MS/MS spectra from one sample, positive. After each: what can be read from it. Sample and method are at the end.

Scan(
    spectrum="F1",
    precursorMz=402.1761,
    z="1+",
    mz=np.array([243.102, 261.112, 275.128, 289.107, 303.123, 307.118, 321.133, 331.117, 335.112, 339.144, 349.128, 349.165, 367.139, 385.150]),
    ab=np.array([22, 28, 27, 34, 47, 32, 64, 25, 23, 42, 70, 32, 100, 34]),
    assignment=["C15H15O3+", "C15H17O4+", "C16H19O4+", "C16H17O5+", "C17H19O5+ loss of CH9NO4", "C16H19O6+ loss of C2H9NO3", "C17H21O6+ loss of CH7NO3", "C18H19O6+ loss of H9NO3", "C17H19O7+ loss of CH9NO2", "C17H23O7+ loss of CH5NO2", "C18H21O7+ loss of 2 H2O + NH3", "", "C18H23O8+ loss of H2O + NH3", "C18H25O9+ loss of NH3"]
)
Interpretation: Likely formula C18H24O9 ([M+NH4]+, ion C18H28NO9+). Retention 4.6 min.

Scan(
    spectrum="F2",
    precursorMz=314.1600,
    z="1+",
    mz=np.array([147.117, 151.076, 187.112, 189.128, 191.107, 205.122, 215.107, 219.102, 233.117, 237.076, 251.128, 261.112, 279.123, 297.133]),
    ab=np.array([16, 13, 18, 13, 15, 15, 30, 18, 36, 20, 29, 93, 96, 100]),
    assignment=["C11H15+", "C9H11O2+", "C13H15O+", "C13H17O+", "C12H15O2+", "C13H17O2+", "C14H15O2+ loss of CH9NO4", "C13H15O3+ loss of C2H9NO3", "C14H17O3+ loss of CH7NO3", "C12H13O5+ loss of C3H11NO", "C14H19O4+ loss of CH5NO2", "C15H17O4+ loss of 2 H2O + NH3", "C15H19O5+ loss of H2O + NH3", "C15H21O6+ loss of NH3"]
)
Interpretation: Likely formula C15H20O6 ([M+NH4]+, ion C15H24NO6+). Retention 5.1 min.

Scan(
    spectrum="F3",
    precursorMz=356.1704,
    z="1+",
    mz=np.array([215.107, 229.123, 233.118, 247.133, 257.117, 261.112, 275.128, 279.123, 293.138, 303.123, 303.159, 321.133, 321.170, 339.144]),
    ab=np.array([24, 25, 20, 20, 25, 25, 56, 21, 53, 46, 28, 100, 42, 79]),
    assignment=["C14H15O2+", "C15H17O2+", "C14H17O3+", "C15H19O3+", "C16H17O3+ loss of CH9NO4", "C15H17O4+ loss of C2H9NO3", "C16H19O4+ loss of CH7NO3", "C15H19O5+ loss of C2H7NO2", "C16H21O5+ loss of CH5NO2", "C17H19O5+ loss of 2 H2O + NH3", "", "C17H21O6+ loss of H2O + NH3", "", "C17H23O7+ loss of NH3"]
)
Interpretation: Likely formula C17H22O7 ([M+NH4]+, ion C17H26NO7+). Retention 5.2 min.

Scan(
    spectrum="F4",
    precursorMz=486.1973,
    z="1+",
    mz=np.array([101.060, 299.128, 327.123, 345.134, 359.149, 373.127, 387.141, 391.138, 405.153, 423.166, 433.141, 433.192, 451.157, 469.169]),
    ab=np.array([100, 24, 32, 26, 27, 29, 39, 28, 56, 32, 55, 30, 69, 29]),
    assignment=["C5H9O2+", "", "C19H19O5+", "C19H21O6+", "C20H23O6+", "", "", "", "", "C21H27O9+ loss of CH5NO2", "", "", "", ""]
)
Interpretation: The ion is C22H32NO11+. Retention 4.9 min.

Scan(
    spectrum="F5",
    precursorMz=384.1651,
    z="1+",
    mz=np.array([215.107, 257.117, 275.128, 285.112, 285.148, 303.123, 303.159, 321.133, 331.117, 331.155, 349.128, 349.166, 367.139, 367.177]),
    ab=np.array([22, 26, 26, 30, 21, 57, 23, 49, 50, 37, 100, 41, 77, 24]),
    assignment=["C14H15O2+", "C16H17O3+", "C16H19O4+", "C17H17O4+ loss of CH9NO4", "", "C17H19O5+ loss of CH7NO3", "", "C17H21O6+ loss of CH5NO2", "C18H19O6+ loss of 2 H2O + NH3", "", "C18H21O7+ loss of H2O + NH3", "", "C18H23O8+ loss of NH3", ""]
)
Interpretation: The ion is C18H26NO8+. Retention 4.5 min.

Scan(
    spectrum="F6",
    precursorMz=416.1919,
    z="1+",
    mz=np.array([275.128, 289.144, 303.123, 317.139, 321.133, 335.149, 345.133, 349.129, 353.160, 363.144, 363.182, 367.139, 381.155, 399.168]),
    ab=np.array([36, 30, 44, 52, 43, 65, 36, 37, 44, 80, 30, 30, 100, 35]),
    assignment=["C16H19O4+", "C17H21O4+", "C17H19O5+", "C18H21O5+ loss of CH9NO4", "C17H21O6+ loss of C2H9NO3", "C18H23O6+ loss of CH7NO3", "C19H21O6+ loss of H9NO3", "C18H21O7+ loss of CH9NO2", "C18H25O7+ loss of CH5NO2", "C19H23O7+ loss of 2 H2O + NH3", "", "C18H23O8+ loss of CH7NO", "C19H25O8+ loss of H2O + NH3", ""]
)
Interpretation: Likely formula C19H26O9 ([M+NH4]+, ion C19H30NO9+). Retention 5.1 min.

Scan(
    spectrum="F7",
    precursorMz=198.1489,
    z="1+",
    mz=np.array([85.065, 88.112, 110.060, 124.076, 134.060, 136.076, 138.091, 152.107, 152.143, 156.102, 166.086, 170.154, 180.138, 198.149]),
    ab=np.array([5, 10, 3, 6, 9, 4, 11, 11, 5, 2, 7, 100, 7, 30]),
    assignment=["C5H9O+", "C5H14N+", "", "C7H10NO+ loss of C4H10O", "", "", "C8H12NO+ loss of C3H8O", "C9H14NO+ loss of C2H6O", "C10H18N+ loss of CH2O2", "", "", "C10H20NO+ loss of CO", "C11H18NO+ loss of H2O", "C11H20NO2+ (precursor)"]
)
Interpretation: The ion is C11H20NO2+. Retention 4.7 min.

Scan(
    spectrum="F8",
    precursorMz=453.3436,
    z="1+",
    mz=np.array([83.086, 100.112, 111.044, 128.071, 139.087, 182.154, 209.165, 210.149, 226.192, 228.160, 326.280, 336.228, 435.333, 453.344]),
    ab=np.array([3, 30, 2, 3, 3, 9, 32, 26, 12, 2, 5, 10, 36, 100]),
    assignment=["C6H11+", "C6H14N+", "C6H7O2+", "C6H10NO2+", "C7H11N2O+", "C11H20NO+", "C12H21N2O+", "C12H20NO2+", "C12H24N3O+", "C12H22NO3+", "C18H36N3O2+", "C18H30N3O3+", "C24H43N4O3+ loss of H2O", "C24H45N4O4+ (precursor)"]
)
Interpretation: The ion is C24H45N4O4+. Retention 4.5 min.

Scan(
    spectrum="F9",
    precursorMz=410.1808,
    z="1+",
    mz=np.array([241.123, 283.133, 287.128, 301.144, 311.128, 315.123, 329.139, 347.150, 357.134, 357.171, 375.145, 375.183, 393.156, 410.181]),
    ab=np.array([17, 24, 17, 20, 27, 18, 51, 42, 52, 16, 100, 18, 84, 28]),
    assignment=["C16H17O2+", "C18H19O3+", "C17H19O4+", "C18H21O4+", "C19H19O4+ loss of CH9NO4", "C18H19O5+ loss of C2H9NO3", "C19H21O5+ loss of CH7NO3", "C19H23O6+ loss of CH5NO2", "C20H21O6+ loss of 2 H2O + NH3", "", "C20H23O7+ loss of H2O + NH3", "", "C20H25O8+ loss of NH3", "C20H28NO8+ (precursor)"]
)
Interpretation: Likely formula C20H24O8 ([M+NH4]+, ion C20H28NO8+). Retention 4.7 min.

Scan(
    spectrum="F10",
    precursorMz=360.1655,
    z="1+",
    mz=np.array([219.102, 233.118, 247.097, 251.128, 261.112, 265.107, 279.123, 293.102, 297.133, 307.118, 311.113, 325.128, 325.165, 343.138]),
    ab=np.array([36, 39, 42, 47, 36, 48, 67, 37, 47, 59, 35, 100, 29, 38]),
    assignment=["C13H15O3+", "C14H17O3+", "C14H15O4+", "C14H19O4+", "C15H17O4+ loss of CH9NO4", "C14H17O5+ loss of C2H9NO3", "C15H19O5+ loss of CH7NO3", "C15H17O6+ loss of CH9NO2", "C15H21O6+ loss of CH5NO2", "C16H19O6+ loss of 2 H2O + NH3", "C15H19O7+ loss of CH7NO", "C16H21O7+ loss of H2O + NH3", "", "C16H23O8+ loss of NH3"]
)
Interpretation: Likely formula C16H22O8 ([M+NH4]+, ion C16H26NO8+). Retention 5.0 min.

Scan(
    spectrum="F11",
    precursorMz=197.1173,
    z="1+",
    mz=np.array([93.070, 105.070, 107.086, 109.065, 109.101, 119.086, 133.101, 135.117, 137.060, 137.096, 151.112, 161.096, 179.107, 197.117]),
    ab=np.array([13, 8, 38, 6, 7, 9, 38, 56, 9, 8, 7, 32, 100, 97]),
    assignment=["C7H9+", "C8H9+ loss of C3H8O3", "C8H11+ loss of C3H6O3", "C7H9O+ loss of C4H8O2", "C8H13+ loss of C3H4O3", "C9H11+ loss of C2H6O3", "", "C10H15+ loss of CH2O3", "C8H9O2+ loss of C3H8O", "C9H13O+ loss of C2H4O2", "C10H15O+ loss of CH2O2", "C11H13O+ loss of 2 H2O", "C11H15O2+ loss of H2O", "C11H17O3+ (precursor)"]
)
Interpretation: [M+H]+, C11H16O3, CC1(C)CC(O)CC2(C)OC(=O)C=C12, Loliolide [level 2] Stereochemistry is not determined. Retention 4.8 min.

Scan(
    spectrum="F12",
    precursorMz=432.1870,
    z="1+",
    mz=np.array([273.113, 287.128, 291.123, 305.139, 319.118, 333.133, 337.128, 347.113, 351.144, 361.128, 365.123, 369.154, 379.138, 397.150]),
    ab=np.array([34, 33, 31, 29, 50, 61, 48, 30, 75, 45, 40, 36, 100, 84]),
    assignment=["C16H17O4+", "C17H19O4+", "C16H19O5+", "C17H21O5+", "C17H19O6+", "C18H21O6+ loss of CH9NO4", "C17H21O7+ loss of C2H9NO3", "C18H19O7+ loss of CH11NO3", "C18H23O7+ loss of CH7NO3", "C19H21O7+ loss of H9NO3", "C18H21O8+ loss of CH9NO2", "C18H25O8+ loss of CH5NO2", "C19H23O8+ loss of 2 H2O + NH3", "C19H25O9+ loss of H2O + NH3"]
)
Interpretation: Likely formula C19H26O10 ([M+NH4]+, ion C19H30NO10+). Retention 4.7 min.

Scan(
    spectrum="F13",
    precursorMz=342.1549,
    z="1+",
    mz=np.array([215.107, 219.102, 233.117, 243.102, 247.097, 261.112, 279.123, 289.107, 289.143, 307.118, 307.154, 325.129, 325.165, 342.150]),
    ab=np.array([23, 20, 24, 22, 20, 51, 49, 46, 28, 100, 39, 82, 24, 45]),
    assignment=["C14H15O2+", "C13H15O3+", "C14H17O3+", "C15H15O3+ loss of CH9NO4", "C14H15O4+ loss of C2H9NO3", "C15H17O4+ loss of CH7NO3", "C15H19O5+ loss of CH5NO2", "C16H17O5+ loss of 2 H2O + NH3", "", "C16H19O6+ loss of H2O + NH3", "", "C16H21O7+ loss of NH3", "", ""]
)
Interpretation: The ion is C16H24NO7+. Retention 4.6 min.

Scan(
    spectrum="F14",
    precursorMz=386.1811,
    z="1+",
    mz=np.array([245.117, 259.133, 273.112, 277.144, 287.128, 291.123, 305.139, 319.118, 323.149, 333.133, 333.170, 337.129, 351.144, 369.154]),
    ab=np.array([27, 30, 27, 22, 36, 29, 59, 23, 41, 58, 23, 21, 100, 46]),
    assignment=["C15H17O3+", "C16H19O3+", "C16H17O4+", "C16H21O4+", "C17H19O4+ loss of CH9NO4", "C16H19O5+ loss of C2H9NO3", "C17H21O5+ loss of CH7NO3", "C17H19O6+ loss of CH9NO2", "C17H23O6+ loss of CH5NO2", "C18H21O6+ loss of 2 H2O + NH3", "", "C17H21O7+ loss of CH7NO", "C18H23O7+ loss of H2O + NH3", "C18H25O8+ loss of NH3"]
)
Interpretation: Likely formula C18H24O8 ([M+NH4]+, ion C18H28NO8+). Retention 5.2 min.

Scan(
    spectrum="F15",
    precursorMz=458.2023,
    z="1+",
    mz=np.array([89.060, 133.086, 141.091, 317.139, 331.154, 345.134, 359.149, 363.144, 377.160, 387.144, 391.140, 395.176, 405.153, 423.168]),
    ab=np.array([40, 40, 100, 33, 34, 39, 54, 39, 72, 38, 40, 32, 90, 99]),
    assignment=["C4H9O2+", "", "C8H13O2+", "C18H21O5+", "C19H23O5+", "C19H21O6+", "C20H23O6+ loss of CH9NO4", "C19H23O7+ loss of C2H9NO3", "C20H25O7+ loss of CH7NO3", "C21H23O7+ loss of H9NO3", "C20H23O8+ loss of CH9NO2", "", "", ""]
)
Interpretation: Likely formula C21H28O10 ([M+NH4]+, ion C21H32NO10+). Retention 5.2 min.

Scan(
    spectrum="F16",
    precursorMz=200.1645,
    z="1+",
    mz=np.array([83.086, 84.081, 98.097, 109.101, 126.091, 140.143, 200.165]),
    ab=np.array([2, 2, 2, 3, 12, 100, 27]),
    assignment=["", "", "", "", "C7H12NO+ loss of C4H10O", "C9H18N+ loss of C2H4O2", "C11H22NO2+ (precursor)"]
)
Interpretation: The ion is C11H22NO2+. Retention 4.7 min.

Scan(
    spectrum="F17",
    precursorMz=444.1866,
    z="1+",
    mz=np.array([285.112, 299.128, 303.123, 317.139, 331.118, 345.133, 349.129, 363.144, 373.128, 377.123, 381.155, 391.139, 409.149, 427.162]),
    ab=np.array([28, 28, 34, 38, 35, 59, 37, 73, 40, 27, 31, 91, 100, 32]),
    assignment=["C17H17O4+", "C18H19O4+", "C17H19O5+", "C18H21O5+", "C18H19O6+", "C19H21O6+ loss of CH9NO4", "C18H21O7+ loss of C2H9NO3", "C19H23O7+ loss of CH7NO3", "C20H21O7+ loss of H9NO3", "C19H21O8+ loss of CH9NO2", "C19H25O8+ loss of CH5NO2", "C20H23O8+ loss of 2 H2O + NH3", "C20H25O9+ loss of H2O + NH3", ""]
)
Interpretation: Likely formula C20H26O10 ([M+NH4]+, ion C20H30NO10+). Retention 4.6 min.

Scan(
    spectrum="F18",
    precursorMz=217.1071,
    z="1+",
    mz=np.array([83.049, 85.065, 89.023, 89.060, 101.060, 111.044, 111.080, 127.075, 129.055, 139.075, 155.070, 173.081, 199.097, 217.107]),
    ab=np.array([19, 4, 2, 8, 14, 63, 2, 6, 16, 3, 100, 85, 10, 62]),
    assignment=["C5H7O+", "C5H9O+", "", "C4H9O2+", "C5H9O2+", "C6H7O2+", "", "C7H11O2+ loss of C3H6O3", "C6H9O3+ loss of C4H8O2", "", "C8H11O3+ loss of C2H6O2", "C8H13O4+ loss of C2H4O", "C10H15O4+ loss of H2O", "C10H17O5+ (precursor)"]
)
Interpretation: The ion is C10H17O5+. Retention 4.5 min.

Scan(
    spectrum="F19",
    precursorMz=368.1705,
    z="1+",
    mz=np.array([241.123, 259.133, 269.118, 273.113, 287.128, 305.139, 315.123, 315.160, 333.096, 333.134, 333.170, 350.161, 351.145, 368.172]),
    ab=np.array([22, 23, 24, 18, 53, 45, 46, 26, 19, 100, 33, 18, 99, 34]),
    assignment=["C16H17O2+", "C16H19O3+", "C17H17O3+ loss of CH9NO4", "C16H17O4+ loss of C2H9NO3", "C17H19O4+ loss of CH7NO3", "C17H21O5+ loss of CH5NO2", "C18H19O5+ loss of 2 H2O + NH3", "", "", "C18H21O6+ loss of H2O + NH3", "", "C18H24NO6+ loss of H2O", "C18H23O7+ loss of NH3", "C18H26NO7+ (precursor)"]
)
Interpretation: The ion is C18H26NO7+. Retention 4.7 min.

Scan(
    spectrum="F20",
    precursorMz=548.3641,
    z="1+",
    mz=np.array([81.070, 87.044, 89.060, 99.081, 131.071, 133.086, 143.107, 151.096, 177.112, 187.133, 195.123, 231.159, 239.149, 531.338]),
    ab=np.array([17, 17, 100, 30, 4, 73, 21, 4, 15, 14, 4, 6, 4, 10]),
    assignment=["C6H9+", "C4H7O2+", "C4H9O2+", "C6H11O+", "", "", "C8H15O2+", "", "C8H17O4+", "C10H19O3+", "C8H19O5+", "C12H23O4+", "", "C24H51O12+ loss of NH3"]
)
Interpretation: Likely formula C24H50O12 ([M+NH4]+, ion C24H54NO12+). Class: Organooxygen compounds. Retention 5.1 min.

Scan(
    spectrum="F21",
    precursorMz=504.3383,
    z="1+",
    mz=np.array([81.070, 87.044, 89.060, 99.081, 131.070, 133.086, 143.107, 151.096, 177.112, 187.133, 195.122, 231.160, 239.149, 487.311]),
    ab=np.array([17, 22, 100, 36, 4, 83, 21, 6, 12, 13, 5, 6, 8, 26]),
    assignment=["C6H9+", "C4H7O2+", "C4H9O2+", "C6H11O+", "C6H11O3+", "", "C8H15O2+", "C6H15O4+", "C8H17O4+", "C10H19O3+", "C8H19O5+", "C12H23O4+", "C10H23O6+", "C22H47O11+ loss of NH3"]
)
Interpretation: Likely formula C22H46O11 ([M+NH4]+, ion C22H50NO11+). Class: Organooxygen compounds. Retention 5.0 min.

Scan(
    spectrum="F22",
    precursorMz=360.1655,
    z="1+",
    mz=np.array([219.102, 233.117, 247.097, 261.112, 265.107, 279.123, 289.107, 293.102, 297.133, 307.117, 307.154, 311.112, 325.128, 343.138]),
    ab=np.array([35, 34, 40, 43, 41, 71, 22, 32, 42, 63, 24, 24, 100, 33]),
    assignment=["C13H15O3+", "C14H17O3+", "C14H15O4+", "C15H17O4+ loss of CH9NO4", "C14H17O5+ loss of C2H9NO3", "C15H19O5+ loss of CH7NO3", "C16H17O5+ loss of H9NO3", "C15H17O6+ loss of CH9NO2", "C15H21O6+ loss of CH5NO2", "C16H19O6+ loss of 2 H2O + NH3", "", "C15H19O7+ loss of CH7NO", "C16H21O7+ loss of H2O + NH3", "C16H23O8+ loss of NH3"]
)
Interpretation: Likely formula C16H22O8 ([M+NH4]+, ion C16H26NO8+). Retention 4.7 min.

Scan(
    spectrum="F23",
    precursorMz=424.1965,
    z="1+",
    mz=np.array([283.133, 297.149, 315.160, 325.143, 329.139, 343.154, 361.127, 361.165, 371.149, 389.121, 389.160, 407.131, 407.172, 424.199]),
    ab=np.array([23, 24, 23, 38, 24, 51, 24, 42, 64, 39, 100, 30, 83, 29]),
    assignment=["C18H19O3+", "C19H21O3+", "C19H23O4+", "C20H21O4+ loss of CH9NO4", "C19H21O5+ loss of C2H9NO3", "C20H23O5+ loss of CH7NO3", "", "C20H25O6+ loss of CH5NO2", "C21H23O6+ loss of 2 H2O + NH3", "", "C21H25O7+ loss of H2O + NH3", "", "C21H27O8+ loss of NH3", "C21H30NO8+ (precursor)"]
)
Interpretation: Likely formula C21H26O8 ([M+NH4]+, ion C21H30NO8+). Retention 5.1 min.

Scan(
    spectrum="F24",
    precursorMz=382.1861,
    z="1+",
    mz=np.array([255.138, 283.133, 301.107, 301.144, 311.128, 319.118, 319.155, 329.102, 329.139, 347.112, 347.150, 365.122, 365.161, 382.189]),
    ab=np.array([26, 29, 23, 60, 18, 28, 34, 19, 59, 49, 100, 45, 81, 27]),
    assignment=["C17H19O2+", "C18H19O3+ loss of CH9NO4", "C17H17O5+ loss of C2H11NO2", "C18H21O4+ loss of CH7NO3", "C19H19O4+ loss of H9NO3", "C17H19O6+ loss of C2H9NO", "C18H23O5+ loss of CH5NO2", "", "C19H21O5+ loss of 2 H2O + NH3", "", "C19H23O6+ loss of H2O + NH3", "", "C19H25O7+ loss of NH3", "C19H28NO7+ (precursor)"]
)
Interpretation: The ion is C19H28NO7+. Retention 4.8 min.

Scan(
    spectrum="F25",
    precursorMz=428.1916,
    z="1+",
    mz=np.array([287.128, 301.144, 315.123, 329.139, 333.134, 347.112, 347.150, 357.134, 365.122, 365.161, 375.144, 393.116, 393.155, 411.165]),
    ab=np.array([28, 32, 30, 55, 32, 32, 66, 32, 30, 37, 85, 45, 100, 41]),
    assignment=["C17H19O4+", "C18H21O4+", "C18H19O5+", "C19H21O5+ loss of CH9NO4", "C18H21O6+ loss of C2H9NO3", "C18H19O7+ loss of C2H11NO2", "C19H23O6+ loss of CH7NO3", "C20H21O6+ loss of H9NO3", "C18H21O8+ loss of C2H9NO", "C19H25O7+ loss of CH5NO2", "C20H23O7+ loss of 2 H2O + NH3", "", "C20H25O8+ loss of H2O + NH3", "C20H27O9+ loss of NH3"]
)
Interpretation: Likely formula C20H26O9 ([M+NH4]+, ion C20H30NO9+). Retention 4.7 min.

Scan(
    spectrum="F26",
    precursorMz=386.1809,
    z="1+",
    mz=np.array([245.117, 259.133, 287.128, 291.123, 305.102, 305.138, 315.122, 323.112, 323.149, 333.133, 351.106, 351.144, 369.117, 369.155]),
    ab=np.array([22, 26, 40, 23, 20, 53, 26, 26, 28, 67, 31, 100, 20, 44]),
    assignment=["C15H17O3+", "C16H19O3+", "C17H19O4+ loss of CH9NO4", "C16H19O5+ loss of C2H9NO3", "C16H17O6+ loss of C2H11NO2", "C17H21O5+ loss of CH7NO3", "C18H19O5+ loss of H9NO3", "C16H19O7+ loss of C2H9NO", "C17H23O6+ loss of CH5NO2", "C18H21O6+ loss of 2 H2O + NH3", "", "C18H23O7+ loss of H2O + NH3", "", "C18H25O8+ loss of NH3"]
)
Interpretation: Likely formula C18H24O8 ([M+NH4]+, ion C18H28NO8+). Retention 4.5 min.

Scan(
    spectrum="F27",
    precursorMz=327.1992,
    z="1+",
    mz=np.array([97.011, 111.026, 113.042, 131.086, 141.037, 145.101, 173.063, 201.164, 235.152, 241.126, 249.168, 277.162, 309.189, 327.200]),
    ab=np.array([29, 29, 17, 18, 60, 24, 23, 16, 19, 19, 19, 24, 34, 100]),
    assignment=["C5H5S+", "C6H7S+", "C6H9S+", "C10H11+", "C7H9OS+", "", "C8H13O2S+", "C15H21+", "C15H23S+ loss of C3H8O3", "C13H21O2S+ loss of C5H10O", "C16H25S+ loss of C2H6O3", "C17H25OS+ loss of CH6O2", "C18H29O2S+ loss of H2O", "C18H31O3S+ (precursor)"]
)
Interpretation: The ion is C18H31O3S+. Retention 4.9 min.

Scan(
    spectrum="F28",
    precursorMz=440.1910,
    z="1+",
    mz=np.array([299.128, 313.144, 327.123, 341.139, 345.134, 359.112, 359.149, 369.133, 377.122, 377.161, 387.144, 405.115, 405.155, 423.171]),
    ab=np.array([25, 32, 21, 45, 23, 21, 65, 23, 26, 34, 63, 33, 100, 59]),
    assignment=["C18H19O4+", "C19H21O4+", "C19H19O5+", "C20H21O5+ loss of CH9NO4", "C19H21O6+ loss of C2H9NO3", "", "C20H23O6+ loss of CH7NO3", "C21H21O6+ loss of H9NO3", "C19H21O8+ loss of C2H9NO", "C20H25O7+ loss of CH5NO2", "C21H23O7+ loss of 2 H2O + NH3", "", "C21H25O8+ loss of H2O + NH3", ""]
)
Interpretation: Likely formula C21H26O9 ([M+NH4]+, ion C21H30NO9+). Retention 4.7 min.

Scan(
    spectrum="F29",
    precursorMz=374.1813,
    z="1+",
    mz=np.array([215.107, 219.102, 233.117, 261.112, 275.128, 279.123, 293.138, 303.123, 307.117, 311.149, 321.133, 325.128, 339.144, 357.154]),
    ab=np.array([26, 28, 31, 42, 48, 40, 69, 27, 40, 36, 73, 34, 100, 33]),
    assignment=["C14H15O2+", "", "C14H17O3+", "C15H17O4+", "C16H19O4+ loss of CH9NO4", "C15H19O5+ loss of C2H9NO3", "C16H21O5+ loss of CH7NO3", "C17H19O5+ loss of H9NO3", "C16H19O6+ loss of CH9NO2", "C16H23O6+ loss of CH5NO2", "C17H21O6+ loss of 2 H2O + NH3", "C16H21O7+ loss of CH7NO", "C17H23O7+ loss of H2O + NH3", "C17H25O8+ loss of NH3"]
)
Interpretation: Likely formula C17H24O8 ([M+NH4]+, ion C17H28NO8+). Retention 5.1 min.

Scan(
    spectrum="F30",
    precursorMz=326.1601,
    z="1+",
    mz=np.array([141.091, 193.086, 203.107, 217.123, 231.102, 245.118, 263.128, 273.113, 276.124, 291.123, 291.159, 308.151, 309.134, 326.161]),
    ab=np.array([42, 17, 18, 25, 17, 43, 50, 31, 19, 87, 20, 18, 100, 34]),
    assignment=["C8H13O2+", "C11H13O3+", "C13H15O2+", "C14H17O2+", "C14H15O3+ loss of C2H9NO3", "C15H17O3+ loss of CH7NO3", "C15H19O4+ loss of CH5NO2", "C16H17O4+ loss of 2 H2O + NH3", "C15H18NO4+ loss of CH6O2", "C16H19O5+ loss of H2O + NH3", "", "", "C16H21O6+ loss of NH3", "C16H24NO6+ (precursor)"]
)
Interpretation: The ion is C16H24NO6+. Retention 5.0 min.

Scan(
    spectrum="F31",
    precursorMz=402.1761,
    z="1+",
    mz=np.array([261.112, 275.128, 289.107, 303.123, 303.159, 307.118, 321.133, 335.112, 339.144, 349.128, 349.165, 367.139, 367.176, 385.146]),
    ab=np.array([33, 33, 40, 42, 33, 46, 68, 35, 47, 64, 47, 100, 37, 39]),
    assignment=["C15H17O4+", "C16H19O4+", "C16H17O5+", "C17H19O5+ loss of CH9NO4", "", "C16H19O6+ loss of C2H9NO3", "C17H21O6+ loss of CH7NO3", "C17H19O7+ loss of CH9NO2", "C17H23O7+ loss of CH5NO2", "C18H21O7+ loss of 2 H2O + NH3", "", "C18H23O8+ loss of H2O + NH3", "", ""]
)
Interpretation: Likely formula C18H24O9 ([M+NH4]+, ion C18H28NO9+). Retention 5.1 min.

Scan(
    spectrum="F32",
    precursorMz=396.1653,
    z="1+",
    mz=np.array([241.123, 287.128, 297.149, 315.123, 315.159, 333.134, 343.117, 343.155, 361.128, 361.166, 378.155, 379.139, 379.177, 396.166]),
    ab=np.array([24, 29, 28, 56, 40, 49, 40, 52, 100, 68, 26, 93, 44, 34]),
    assignment=["C16H17O2+", "C17H19O4+", "", "C18H19O5+ loss of CH7NO3", "", "C18H21O6+ loss of CH5NO2", "C19H19O6+ loss of 2 H2O + NH3", "", "C19H21O7+ loss of H2O + NH3", "", "C19H24NO7+ loss of H2O", "C19H23O8+ loss of NH3", "", "C19H26NO8+ (precursor)"]
)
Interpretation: The ion is C19H26NO8+. Retention 4.7 min.

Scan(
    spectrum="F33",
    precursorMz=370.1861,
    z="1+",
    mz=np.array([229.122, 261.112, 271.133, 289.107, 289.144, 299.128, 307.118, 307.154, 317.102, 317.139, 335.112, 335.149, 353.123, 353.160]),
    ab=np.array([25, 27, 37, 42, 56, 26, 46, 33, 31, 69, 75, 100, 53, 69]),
    assignment=["C15H17O2+", "C15H17O4+", "C17H19O3+ loss of CH9NO4", "C16H17O5+ loss of C2H11NO2", "C17H21O4+ loss of CH7NO3", "C18H19O4+ loss of H9NO3", "C16H19O6+ loss of C2H9NO", "C17H23O5+ loss of CH5NO2", "", "C18H21O5+ loss of 2 H2O + NH3", "", "C18H23O6+ loss of H2O + NH3", "", "C18H25O7+ loss of NH3"]
)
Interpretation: Likely formula C18H24O7 ([M+NH4]+, ion C18H28NO7+). Retention 4.7 min.

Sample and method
Source given for the study: Ocean Environmental Samples
Acquired on: Q Exactive
Method: Q Exactive
Data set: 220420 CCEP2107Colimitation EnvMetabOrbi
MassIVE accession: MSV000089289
